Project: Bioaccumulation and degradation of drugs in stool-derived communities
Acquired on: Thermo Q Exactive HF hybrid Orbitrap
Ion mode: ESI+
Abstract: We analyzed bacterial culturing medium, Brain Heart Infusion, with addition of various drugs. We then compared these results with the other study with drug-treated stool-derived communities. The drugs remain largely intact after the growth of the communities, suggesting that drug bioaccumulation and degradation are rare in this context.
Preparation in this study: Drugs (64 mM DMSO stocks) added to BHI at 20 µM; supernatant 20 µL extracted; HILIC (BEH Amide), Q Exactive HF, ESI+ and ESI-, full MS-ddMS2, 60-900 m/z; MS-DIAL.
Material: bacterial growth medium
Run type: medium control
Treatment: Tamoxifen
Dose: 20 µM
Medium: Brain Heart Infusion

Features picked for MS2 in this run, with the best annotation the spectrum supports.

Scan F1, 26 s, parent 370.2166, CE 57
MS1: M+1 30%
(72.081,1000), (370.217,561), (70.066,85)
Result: C26H28NO+; most likely C26H27NO as [M+H]+. No structure assigned. (p = 0.77).
Peak assignments: 370.217 = C26H28NO+ (precursor); 72.081 = C4H10N+; 70.066 = C4H8N+

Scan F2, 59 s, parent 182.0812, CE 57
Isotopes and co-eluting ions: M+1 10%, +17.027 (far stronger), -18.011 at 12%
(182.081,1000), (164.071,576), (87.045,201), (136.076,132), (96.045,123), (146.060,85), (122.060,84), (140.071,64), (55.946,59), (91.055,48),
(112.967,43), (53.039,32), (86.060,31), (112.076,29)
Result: C9H12NO3+; most likely C9H11NO3 as [M+H]+. No structure assigned. (p = 0.82).
Peak assignments: 182.081 = C9H12NO3+ (precursor); 164.071 = C9H10NO2+ (H2O lost); 146.060 = C9H8NO+ (2 H2O lost); 140.071 = C7H10NO2+ (C2H2O lost); 136.076 = C8H10NO+ (CH2O2 lost); 122.060 = C7H8NO+ (C2H4O2 lost); 112.076 = C6H10NO+ (C3H2O2 lost); 96.045 = C5H6NO+ (C4H6O2 lost); 91.055 = C7H7+ (C2H5NO3 lost); 87.045 = C4H7O2+ (C5H5NO lost); 86.060 = C4H8NO+ (C5H4O2 lost); 53.039 = C4H5+

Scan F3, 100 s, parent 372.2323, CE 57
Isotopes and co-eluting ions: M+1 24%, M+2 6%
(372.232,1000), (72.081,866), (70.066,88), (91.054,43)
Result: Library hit: tamoxifen; C26H29NO; [M+H]+; CCC(=C(c1ccccc1)c1ccc(OCCN(C)C)cc1)c1ccccc1. A positional isomer or stereoisomer could give the same spectrum.
Peak assignments: 372.232 = C26H30NO+ (precursor); 91.054 = C7H7+; 72.081 = C4H10N+; 70.066 = C4H8N+

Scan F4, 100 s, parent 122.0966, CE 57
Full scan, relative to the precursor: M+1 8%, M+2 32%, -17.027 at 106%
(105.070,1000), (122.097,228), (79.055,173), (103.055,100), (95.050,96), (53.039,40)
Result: [M+H]+ of Phenethylamine (C8H11N); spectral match. NCCc1ccccc1 Isomers are not excluded.
Peak assignments: 122.097 = C8H12N+ (precursor); 105.070 = C8H9+ (NH3 lost); 79.055 = C6H7+ (C2H5N lost); 53.039 = C4H5+ (C4H7N lost)

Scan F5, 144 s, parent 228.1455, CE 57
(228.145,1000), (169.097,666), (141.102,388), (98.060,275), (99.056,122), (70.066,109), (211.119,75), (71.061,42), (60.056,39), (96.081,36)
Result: The ion is C9H18N5O2+. (p = 1.00).
Peak assignments: 228.145 = C9H18N5O2+ (precursor); 211.119 = C9H15N4O2+ (NH3 lost); 169.097 = C8H13N2O2+ (CH5N3 lost); 141.102 = C7H13N2O+ (C2H5N3O lost); 99.056 = C4H7N2O+; 98.060 = C5H8NO+; 96.081 = C6H10N+; 71.061 = C3H7N2+; 70.066 = C4H8N+

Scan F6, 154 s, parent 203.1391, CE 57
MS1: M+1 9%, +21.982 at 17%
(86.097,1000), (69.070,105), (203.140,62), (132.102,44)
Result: C9H19N2O3+; most likely C9H18N2O3 as [M+H]+. No structure assigned. (p = 0.99).
Candidates for C9H18N2O3 [M+H]+, with the chance of each: 0.24 Ala-Ile, CCC(C)C(NC(=O)C(C)N)C(=O)O; 0.04 Ala-Leu, CC(C)CC(NC(=O)C(C)N)C(=O)O; 0.72 other
Peak assignments: 203.140 = C9H19N2O3+ (precursor); 132.102 = C6H14NO2+ (C3H5NO lost); 86.097 = C5H12N+; 69.070 = C5H9+
